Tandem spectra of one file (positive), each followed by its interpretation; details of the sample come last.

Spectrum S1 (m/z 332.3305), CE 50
{"ms2": {"58.065": [41, "C3H8N+"], "91.054": [100, "C7H7+"], "240.268": [27, "C16H34N+ (C7H8 lost)"], "332.331": [78, "C23H42N+ precursor"]}}
Annotation: Composition C23H42N+; not identified further. (p = 1.00). Eluted at 0.9 min.

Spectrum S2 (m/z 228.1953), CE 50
{"ms2": {"55.054": [74, "C4H7+"], "57.070": [61, "C4H9+"], "60.081": [30, "C3H10N+"], "67.054": [91, "C5H7+"], "69.070": [48, "C5H9+"], "81.070": [99, "C6H9+"], "83.085": [42, "C6H11+"], "95.086": [100, "C7H11+"]}}
Annotation: Composition C13H26NO2+; not identified further. (p = 1.00). Eluted at 0.9 min.
Possible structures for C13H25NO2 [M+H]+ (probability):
- 13-aminotridec-8-enoic acid, NCCCCC=CCCCCCCC(=O)O (11%)
- 12-oxotridecanamide, CC(=O)CCCCCCCCCCC(N)=O (11%)
- other (78%)

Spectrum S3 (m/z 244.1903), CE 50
{"ms2": {"55.054": [71, "C4H7+"], "57.070": [52, "C4H9+"], "69.070": [71, "C5H9+"], "75.037": 41, "81.070": [52, "C6H9+"], "83.086": [68, "C6H11+"], "95.085": [54, "C7H11+"], "111.080": [49, "C7H11O+"], "126.892": 45, "180.176": 51, "226.180": [100, "C13H24NO2+ (H2O lost)"]}}
Annotation: C13H26NO3+; most likely C13H25NO3 as [M+H]+. No structure assigned. (p = 0.91). Eluted at 0.9 min.

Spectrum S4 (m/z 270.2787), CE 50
{"ms2": {"53.068": 2, "57.070": [21, "C4H9+"], "70.065": [13, "C4H8N+"], "71.086": [9, "C5H11+"], "74.096": [5, "C4H12N+"], "85.101": [3, "C6H13+"], "88.076": [31, "C4H10NO+"], "270.279": [100, "C17H36NO+ precursor"]}}
Annotation: Composition C17H36NO+; not identified further. (p = 1.00). Eluted at 0.9 min.

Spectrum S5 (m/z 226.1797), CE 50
{"ms2": {"55.054": [100, "C4H7+"], "67.054": [28, "C5H7+"], "69.070": [64, "C5H9+"], "81.070": [38, "C6H9+"], "83.086": [45, "C6H11+"], "180.174": [36, "C12H22N+ (CH2O2 lost)"], "184.179": 26, "226.182": [30, "C13H24NO2+ precursor"]}}
Annotation: Composition C13H24NO2+; not identified further. (p = 1.00). Eluted at 0.9 min.

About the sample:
Acquired on: Thermo Orbitrap Exploris 240
Run type: blank
Study: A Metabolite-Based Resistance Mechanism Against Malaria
